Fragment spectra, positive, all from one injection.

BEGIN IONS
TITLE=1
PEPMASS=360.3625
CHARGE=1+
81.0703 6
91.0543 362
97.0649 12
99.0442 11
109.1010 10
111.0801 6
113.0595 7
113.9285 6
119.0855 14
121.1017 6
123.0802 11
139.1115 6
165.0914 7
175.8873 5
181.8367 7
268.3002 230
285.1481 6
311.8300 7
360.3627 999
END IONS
[M]+ of C25H46N: Cetalkonium, CCCCCCCCCCCCCCCC[N+](C)(C)Cc1ccccc1, or an isomer much like it. Class: Benzene and substituted derivatives. Retention time: 12.8 min.
Chance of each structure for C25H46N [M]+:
Cetalkonium, CCCCCCCCCCCCCCCC[N+](C)(C)Cc1ccccc1: 0.96
none of these: 0.04
Peaks:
360.3627 precursor
268.3002 C18H38N+ (C7H8 lost)
91.0543 C7H7+

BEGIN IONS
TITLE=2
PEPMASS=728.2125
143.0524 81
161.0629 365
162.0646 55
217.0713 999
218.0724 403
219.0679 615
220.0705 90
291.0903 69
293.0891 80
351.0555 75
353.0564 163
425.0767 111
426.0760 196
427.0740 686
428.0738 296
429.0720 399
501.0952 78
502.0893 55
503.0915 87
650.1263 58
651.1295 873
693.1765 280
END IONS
No annotation. Retention time: 12.8 min.

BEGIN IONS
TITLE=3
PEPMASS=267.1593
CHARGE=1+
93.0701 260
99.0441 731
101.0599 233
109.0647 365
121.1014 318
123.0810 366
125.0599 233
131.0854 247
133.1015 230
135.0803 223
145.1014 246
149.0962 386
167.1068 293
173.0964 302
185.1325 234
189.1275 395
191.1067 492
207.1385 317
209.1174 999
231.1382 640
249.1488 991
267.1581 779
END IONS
Ion formula C15H23O4+; adduct and structure open. Retention time: 13.9 min.
Peaks:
267.1581 precursor
249.1488 C15H21O3+ (H2O lost)
231.1382 C15H19O2+ (2 H2O lost)
209.1174 C12H17O3+ (C3H6O lost)
207.1385 C13H19O2+ (C2H4O2 lost)
191.1067 C12H15O2+ (C3H8O2 lost)
189.1275 C13H17O+ (C2H6O3 lost)
185.1325 C14H17+ (CH6O4 lost)
173.0964 C12H13O+ (C3H10O3 lost)
167.1068 C10H15O2+
145.1014 C11H13+
131.0854 C10H11+
125.0599 C7H9O2+
109.0647 C7H9O+
101.0599 C5H9O2+
99.0441 C5H7O2+
93.0701 C7H9+

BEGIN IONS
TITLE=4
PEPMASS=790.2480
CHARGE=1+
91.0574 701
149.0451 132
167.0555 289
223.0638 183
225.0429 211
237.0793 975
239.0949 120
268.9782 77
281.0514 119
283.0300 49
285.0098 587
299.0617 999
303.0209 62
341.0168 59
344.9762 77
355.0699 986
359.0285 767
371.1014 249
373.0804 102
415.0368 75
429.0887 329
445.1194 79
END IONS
Not annotated. Retention time: 12.9 min.

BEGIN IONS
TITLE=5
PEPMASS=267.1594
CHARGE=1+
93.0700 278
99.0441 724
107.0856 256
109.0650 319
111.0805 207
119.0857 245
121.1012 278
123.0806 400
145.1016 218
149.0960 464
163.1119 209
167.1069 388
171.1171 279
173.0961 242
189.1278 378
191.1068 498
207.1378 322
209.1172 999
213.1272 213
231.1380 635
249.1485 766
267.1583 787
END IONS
Ion formula C15H23O4+; adduct and structure open. Retention time: 13.7 min.
Peaks:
267.1583 precursor
249.1485 C15H21O3+ (H2O lost)
231.1380 C15H19O2+ (2 H2O lost)
213.1272 C15H17O+ (3 H2O lost)
209.1172 C12H17O3+ (C3H6O lost)
207.1378 C13H19O2+ (C2H4O2 lost)
191.1068 C12H15O2+ (C3H8O2 lost)
189.1278 C13H17O+ (C2H6O3 lost)
173.0961 C12H13O+ (C3H10O3 lost)
171.1171 C13H15+ (C2H8O4 lost)
167.1069 C10H15O2+
163.1119 C11H15O+
145.1016 C11H13+
119.0857 C9H11+
111.0805 C7H11O+
109.0650 C7H9O+
107.0856 C8H11+
99.0441 C5H7O2+
93.0700 C7H9+

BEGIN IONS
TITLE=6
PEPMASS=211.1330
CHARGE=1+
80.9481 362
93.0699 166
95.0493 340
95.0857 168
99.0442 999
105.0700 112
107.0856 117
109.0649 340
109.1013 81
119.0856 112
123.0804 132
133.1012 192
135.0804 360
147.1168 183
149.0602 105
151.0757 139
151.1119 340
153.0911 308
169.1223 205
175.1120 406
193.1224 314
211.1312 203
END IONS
C12H19O3+; most likely C12H18O3 as [M+H]+. No structure assigned. Retention time: 13.7 min.
Peaks:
211.1312 precursor
193.1224 C12H17O2+ (H2O lost)
175.1120 C12H15O+ (2 H2O lost)
169.1223 C10H17O2+ (C2H2O lost)
153.0911 C9H13O2+ (C3H6O lost)
151.1119 C10H15O+ (C2H4O2 lost)
151.0757 C9H11O2+ (C3H8O lost)
149.0602 C9H9O2+ (C3H10O lost)
147.1168 C11H15+ (CH2O2 + H2O lost)
119.0856 C9H11+ (C3H8O3 lost)
109.1013 C8H13+
109.0649 C7H9O+
107.0856 C8H11+
105.0700 C8H9+
99.0442 C5H7O2+
95.0857 C7H11+
95.0493 C6H7O+
93.0699 C7H9+

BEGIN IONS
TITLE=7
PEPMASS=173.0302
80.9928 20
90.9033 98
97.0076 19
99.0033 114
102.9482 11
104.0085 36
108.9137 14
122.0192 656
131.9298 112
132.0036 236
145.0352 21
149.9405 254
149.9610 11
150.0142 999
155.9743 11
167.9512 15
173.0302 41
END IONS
Unassigned. Retention time: 13.2 min.

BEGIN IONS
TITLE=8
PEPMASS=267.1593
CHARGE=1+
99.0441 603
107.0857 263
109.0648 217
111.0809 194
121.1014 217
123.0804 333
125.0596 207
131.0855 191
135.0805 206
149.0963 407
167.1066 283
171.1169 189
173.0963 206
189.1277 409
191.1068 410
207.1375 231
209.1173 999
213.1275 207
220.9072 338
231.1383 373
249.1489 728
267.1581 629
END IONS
Ion formula C15H23O4+; adduct and structure open. Retention time: 13.4 min.
Peaks:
267.1581 precursor
249.1489 C15H21O3+ (H2O lost)
231.1383 C15H19O2+ (2 H2O lost)
213.1275 C15H17O+ (3 H2O lost)
209.1173 C12H17O3+ (C3H6O lost)
207.1375 C13H19O2+ (C2H4O2 lost)
191.1068 C12H15O2+ (C3H8O2 lost)
189.1277 C13H17O+ (C2H6O3 lost)
173.0963 C12H13O+ (C3H10O3 lost)
171.1169 C13H15+ (C2H8O4 lost)
167.1066 C10H15O2+
131.0855 C10H11+
125.0596 C7H9O2+
111.0809 C7H11O+
109.0648 C7H9O+
107.0857 C8H11+
99.0441 C5H7O2+

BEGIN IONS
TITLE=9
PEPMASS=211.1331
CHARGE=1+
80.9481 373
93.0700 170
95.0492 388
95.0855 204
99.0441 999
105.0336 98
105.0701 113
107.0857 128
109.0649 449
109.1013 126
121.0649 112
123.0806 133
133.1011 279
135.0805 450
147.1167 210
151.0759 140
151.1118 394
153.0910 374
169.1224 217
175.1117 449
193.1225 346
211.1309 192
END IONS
Ion formula C12H19O3+; adduct and structure open. Retention time: 13.9 min.
Peaks:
211.1309 precursor
193.1225 C12H17O2+ (H2O lost)
175.1117 C12H15O+ (2 H2O lost)
169.1224 C10H17O2+ (C2H2O lost)
153.0910 C9H13O2+ (C3H6O lost)
151.1118 C10H15O+ (C2H4O2 lost)
151.0759 C9H11O2+ (C3H8O lost)
147.1167 C11H15+ (CH2O2 + H2O lost)
121.0649 C8H9O+ (C4H10O2 lost)
109.1013 C8H13+
109.0649 C7H9O+
107.0857 C8H11+
105.0701 C8H9+
105.0336 C7H5O+
99.0441 C5H7O2+
95.0855 C7H11+
95.0492 C6H7O+
93.0700 C7H9+

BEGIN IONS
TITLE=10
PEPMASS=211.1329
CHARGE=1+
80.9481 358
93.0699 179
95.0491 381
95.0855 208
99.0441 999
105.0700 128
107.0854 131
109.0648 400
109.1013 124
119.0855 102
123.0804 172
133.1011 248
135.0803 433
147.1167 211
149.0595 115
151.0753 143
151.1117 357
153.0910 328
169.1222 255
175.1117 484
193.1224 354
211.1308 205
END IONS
Ion formula C12H19O3+; adduct and structure open. Retention time: 13.8 min.
Peaks:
211.1308 precursor
193.1224 C12H17O2+ (H2O lost)
175.1117 C12H15O+ (2 H2O lost)
169.1222 C10H17O2+ (C2H2O lost)
153.0910 C9H13O2+ (C3H6O lost)
151.1117 C10H15O+ (C2H4O2 lost)
151.0753 C9H11O2+ (C3H8O lost)
149.0595 C9H9O2+ (C3H10O lost)
147.1167 C11H15+ (CH2O2 + H2O lost)
119.0855 C9H11+ (C3H8O3 lost)
109.1013 C8H13+
109.0648 C7H9O+
107.0854 C8H11+
105.0700 C8H9+
99.0441 C5H7O2+
95.0855 C7H11+
95.0491 C6H7O+
93.0699 C7H9+

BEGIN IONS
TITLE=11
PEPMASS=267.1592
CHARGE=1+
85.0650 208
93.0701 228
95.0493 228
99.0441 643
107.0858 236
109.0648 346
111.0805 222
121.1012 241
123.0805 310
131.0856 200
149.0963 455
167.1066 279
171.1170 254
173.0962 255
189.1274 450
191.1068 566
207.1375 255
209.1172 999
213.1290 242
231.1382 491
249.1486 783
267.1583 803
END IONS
Ion formula C15H23O4+; adduct and structure open. Retention time: 13.5 min.
Peaks:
267.1583 precursor
249.1486 C15H21O3+ (H2O lost)
231.1382 C15H19O2+ (2 H2O lost)
209.1172 C12H17O3+ (C3H6O lost)
207.1375 C13H19O2+ (C2H4O2 lost)
191.1068 C12H15O2+ (C3H8O2 lost)
189.1274 C13H17O+ (C2H6O3 lost)
173.0962 C12H13O+ (C3H10O3 lost)
171.1170 C13H15+ (C2H8O4 lost)
167.1066 C10H15O2+
131.0856 C10H11+
111.0805 C7H11O+
109.0648 C7H9O+
107.0858 C8H11+
99.0441 C5H7O2+
95.0493 C6H7O+
93.0701 C7H9+
85.0650 C5H9O+

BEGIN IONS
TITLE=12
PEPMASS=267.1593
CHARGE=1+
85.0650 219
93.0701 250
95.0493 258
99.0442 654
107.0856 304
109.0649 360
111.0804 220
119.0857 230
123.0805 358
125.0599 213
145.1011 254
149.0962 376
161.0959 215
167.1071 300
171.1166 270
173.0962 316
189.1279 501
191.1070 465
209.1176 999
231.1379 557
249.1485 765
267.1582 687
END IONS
Ion formula C15H23O4+; adduct and structure open. Retention time: 13.8 min.
Peaks:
267.1582 precursor
249.1485 C15H21O3+ (H2O lost)
231.1379 C15H19O2+ (2 H2O lost)
209.1176 C12H17O3+ (C3H6O lost)
191.1070 C12H15O2+ (C3H8O2 lost)
189.1279 C13H17O+ (C2H6O3 lost)
173.0962 C12H13O+ (C3H10O3 lost)
171.1166 C13H15+ (C2H8O4 lost)
167.1071 C10H15O2+
161.0959 C11H13O+
145.1011 C11H13+
125.0599 C7H9O2+
119.0857 C9H11+
111.0804 C7H11O+
109.0649 C7H9O+
107.0856 C8H11+
99.0442 C5H7O2+
95.0493 C6H7O+
93.0701 C7H9+
85.0650 C5H9O+

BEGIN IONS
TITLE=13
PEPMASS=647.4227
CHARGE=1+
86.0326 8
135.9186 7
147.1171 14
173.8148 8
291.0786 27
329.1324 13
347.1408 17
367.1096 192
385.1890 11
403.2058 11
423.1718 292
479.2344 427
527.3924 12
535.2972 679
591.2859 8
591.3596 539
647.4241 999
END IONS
Unknown. Retention time: 12.9 min.

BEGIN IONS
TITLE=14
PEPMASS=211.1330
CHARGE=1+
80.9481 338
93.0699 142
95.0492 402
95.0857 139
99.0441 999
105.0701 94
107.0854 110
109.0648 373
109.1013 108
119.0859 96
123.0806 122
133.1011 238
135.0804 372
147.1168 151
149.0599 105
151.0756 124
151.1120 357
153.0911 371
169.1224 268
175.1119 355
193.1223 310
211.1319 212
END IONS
Ion formula C12H19O3+; adduct and structure open. Retention time: 13.6 min.
Peaks:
211.1319 precursor
193.1223 C12H17O2+ (H2O lost)
175.1119 C12H15O+ (2 H2O lost)
169.1224 C10H17O2+ (C2H2O lost)
153.0911 C9H13O2+ (C3H6O lost)
151.1120 C10H15O+ (C2H4O2 lost)
151.0756 C9H11O2+ (C3H8O lost)
149.0599 C9H9O2+ (C3H10O lost)
147.1168 C11H15+ (CH2O2 + H2O lost)
119.0859 C9H11+ (C3H8O3 lost)
109.1013 C8H13+
109.0648 C7H9O+
107.0854 C8H11+
105.0701 C8H9+
99.0441 C5H7O2+
95.0857 C7H11+
95.0492 C6H7O+
93.0699 C7H9+

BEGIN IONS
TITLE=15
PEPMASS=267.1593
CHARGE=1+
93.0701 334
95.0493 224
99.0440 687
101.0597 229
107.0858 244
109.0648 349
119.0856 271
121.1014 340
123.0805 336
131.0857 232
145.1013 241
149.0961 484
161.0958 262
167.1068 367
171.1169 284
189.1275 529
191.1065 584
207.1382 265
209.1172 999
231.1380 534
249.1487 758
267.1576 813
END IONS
Not annotated. Retention time: 13.8 min.

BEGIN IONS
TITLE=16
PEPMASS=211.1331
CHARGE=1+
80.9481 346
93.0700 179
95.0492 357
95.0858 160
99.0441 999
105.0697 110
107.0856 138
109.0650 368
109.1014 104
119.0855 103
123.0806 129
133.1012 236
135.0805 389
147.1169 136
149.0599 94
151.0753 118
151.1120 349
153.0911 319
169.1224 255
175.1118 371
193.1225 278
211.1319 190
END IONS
Ion formula C12H19O3+; adduct and structure open. Retention time: 13.5 min.
Peaks:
211.1319 precursor
193.1225 C12H17O2+ (H2O lost)
175.1118 C12H15O+ (2 H2O lost)
169.1224 C10H17O2+ (C2H2O lost)
153.0911 C9H13O2+ (C3H6O lost)
151.1120 C10H15O+ (C2H4O2 lost)
151.0753 C9H11O2+ (C3H8O lost)
149.0599 C9H9O2+ (C3H10O lost)
147.1169 C11H15+ (CH2O2 + H2O lost)
119.0855 C9H11+ (C3H8O3 lost)
109.1014 C8H13+
109.0650 C7H9O+
107.0856 C8H11+
105.0697 C8H9+
99.0441 C5H7O2+
95.0858 C7H11+
95.0492 C6H7O+
93.0700 C7H9+

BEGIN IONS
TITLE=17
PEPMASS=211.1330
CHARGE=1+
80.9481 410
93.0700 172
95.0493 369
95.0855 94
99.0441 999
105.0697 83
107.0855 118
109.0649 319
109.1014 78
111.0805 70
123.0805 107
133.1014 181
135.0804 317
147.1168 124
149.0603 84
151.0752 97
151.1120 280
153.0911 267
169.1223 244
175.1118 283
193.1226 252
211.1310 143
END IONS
Ion formula C12H19O3+; adduct and structure open. Retention time: 13.4 min.
Peaks:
211.1310 precursor
193.1226 C12H17O2+ (H2O lost)
175.1118 C12H15O+ (2 H2O lost)
169.1223 C10H17O2+ (C2H2O lost)
153.0911 C9H13O2+ (C3H6O lost)
151.1120 C10H15O+ (C2H4O2 lost)
151.0752 C9H11O2+ (C3H8O lost)
149.0603 C9H9O2+ (C3H10O lost)
147.1168 C11H15+ (CH2O2 + H2O lost)
111.0805 C7H11O+
109.1014 C8H13+
109.0649 C7H9O+
107.0855 C8H11+
105.0697 C8H9+
99.0441 C5H7O2+
95.0855 C7H11+
95.0493 C6H7O+
93.0700 C7H9+

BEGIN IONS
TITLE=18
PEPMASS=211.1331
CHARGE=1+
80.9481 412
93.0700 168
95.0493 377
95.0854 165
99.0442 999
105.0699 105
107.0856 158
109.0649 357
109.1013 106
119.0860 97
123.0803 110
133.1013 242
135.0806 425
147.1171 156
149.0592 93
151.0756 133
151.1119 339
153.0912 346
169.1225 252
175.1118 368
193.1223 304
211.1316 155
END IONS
Ion formula C12H19O3+; adduct and structure open. Retention time: 13.4 min.
Peaks:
211.1316 precursor
193.1223 C12H17O2+ (H2O lost)
175.1118 C12H15O+ (2 H2O lost)
169.1225 C10H17O2+ (C2H2O lost)
153.0912 C9H13O2+ (C3H6O lost)
151.1119 C10H15O+ (C2H4O2 lost)
151.0756 C9H11O2+ (C3H8O lost)
149.0592 C9H9O2+ (C3H10O lost)
147.1171 C11H15+ (CH2O2 + H2O lost)
119.0860 C9H11+ (C3H8O3 lost)
109.1013 C8H13+
109.0649 C7H9O+
107.0856 C8H11+
105.0699 C8H9+
99.0442 C5H7O2+
95.0854 C7H11+
95.0493 C6H7O+
93.0700 C7H9+

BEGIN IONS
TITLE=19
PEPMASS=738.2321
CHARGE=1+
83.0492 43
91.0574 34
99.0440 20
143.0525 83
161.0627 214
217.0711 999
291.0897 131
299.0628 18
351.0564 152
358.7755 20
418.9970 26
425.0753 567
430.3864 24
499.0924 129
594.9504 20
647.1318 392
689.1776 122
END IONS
Unassigned. Retention time: 12.9 min.

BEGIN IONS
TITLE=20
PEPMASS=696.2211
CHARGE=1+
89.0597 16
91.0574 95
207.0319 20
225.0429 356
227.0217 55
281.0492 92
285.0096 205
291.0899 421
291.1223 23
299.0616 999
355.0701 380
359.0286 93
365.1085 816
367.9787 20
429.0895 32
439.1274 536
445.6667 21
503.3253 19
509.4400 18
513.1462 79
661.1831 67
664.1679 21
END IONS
No confident match or formula. Retention time: 13.1 min.

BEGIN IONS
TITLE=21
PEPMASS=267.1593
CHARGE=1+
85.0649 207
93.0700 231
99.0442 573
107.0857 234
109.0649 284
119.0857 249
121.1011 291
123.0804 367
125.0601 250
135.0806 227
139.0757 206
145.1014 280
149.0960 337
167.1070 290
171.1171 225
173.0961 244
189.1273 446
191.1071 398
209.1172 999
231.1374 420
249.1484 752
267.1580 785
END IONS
Ion formula C15H23O4+; adduct and structure open. Retention time: 13.6 min.
Peaks:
267.1580 precursor
249.1484 C15H21O3+ (H2O lost)
231.1374 C15H19O2+ (2 H2O lost)
209.1172 C12H17O3+ (C3H6O lost)
191.1071 C12H15O2+ (C3H8O2 lost)
189.1273 C13H17O+ (C2H6O3 lost)
173.0961 C12H13O+ (C3H10O3 lost)
171.1171 C13H15+ (C2H8O4 lost)
167.1070 C10H15O2+
145.1014 C11H13+
139.0757 C8H11O2+
125.0601 C7H9O2+
119.0857 C9H11+
109.0649 C7H9O+
107.0857 C8H11+
99.0442 C5H7O2+
93.0700 C7H9+
85.0649 C5H9O+

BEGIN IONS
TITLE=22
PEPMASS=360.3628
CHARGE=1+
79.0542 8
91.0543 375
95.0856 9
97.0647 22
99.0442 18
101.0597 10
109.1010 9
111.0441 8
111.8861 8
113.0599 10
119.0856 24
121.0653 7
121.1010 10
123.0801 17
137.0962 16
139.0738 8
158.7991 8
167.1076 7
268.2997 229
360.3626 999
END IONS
[M]+ of C25H46N: Cetalkonium, CCCCCCCCCCCCCCCC[N+](C)(C)Cc1ccccc1, or an isomer much like it. Class: Benzene and substituted derivatives. Retention time: 12.9 min.
Chance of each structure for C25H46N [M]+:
Cetalkonium, CCCCCCCCCCCCCCCC[N+](C)(C)Cc1ccccc1: 0.95
none of these: 0.05
Peaks:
360.3626 precursor
268.2997 C18H38N+ (C7H8 lost)
119.0856 C9H11+
91.0543 C7H7+

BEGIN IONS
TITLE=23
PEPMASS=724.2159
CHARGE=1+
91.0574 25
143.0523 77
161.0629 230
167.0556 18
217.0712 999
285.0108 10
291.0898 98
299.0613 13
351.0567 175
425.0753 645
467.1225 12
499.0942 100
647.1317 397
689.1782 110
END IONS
No confident match or formula. Retention time: 12.8 min.

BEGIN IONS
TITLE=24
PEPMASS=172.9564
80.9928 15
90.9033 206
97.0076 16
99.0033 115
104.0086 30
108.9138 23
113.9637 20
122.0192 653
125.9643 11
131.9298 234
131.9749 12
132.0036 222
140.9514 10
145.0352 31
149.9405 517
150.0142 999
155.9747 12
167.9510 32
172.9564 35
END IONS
Not annotated. Retention time: 13.2 min.

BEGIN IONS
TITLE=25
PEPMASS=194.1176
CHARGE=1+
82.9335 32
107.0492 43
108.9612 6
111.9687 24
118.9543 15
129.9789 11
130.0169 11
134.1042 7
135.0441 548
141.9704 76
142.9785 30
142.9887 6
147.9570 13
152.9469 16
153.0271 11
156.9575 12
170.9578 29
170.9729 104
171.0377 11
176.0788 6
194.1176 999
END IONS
Ion formula C11H16NO2+; adduct and structure open. Retention time: 13.4 min.
Chance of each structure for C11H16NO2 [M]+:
(4-carboxyphenyl)methyl-trimethylazanium, C[N+](C)(C)Cc1ccc(C(=O)O)cc1: 0.49
none of these: 0.51
Peaks:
194.1176 precursor
135.0441 C8H7O2+ (C3H9N lost)
107.0492 C7H7O+ (C4H9NO lost)

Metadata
Source given for the study: environmental samples
MS platform: Q Exactive
Preparation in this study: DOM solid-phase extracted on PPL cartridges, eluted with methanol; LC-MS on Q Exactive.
Extract: PPL solid-phase extraction, methanol
Material: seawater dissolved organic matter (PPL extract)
Setting: water depth 12 m
Project: DOM - Patagonia Fjord
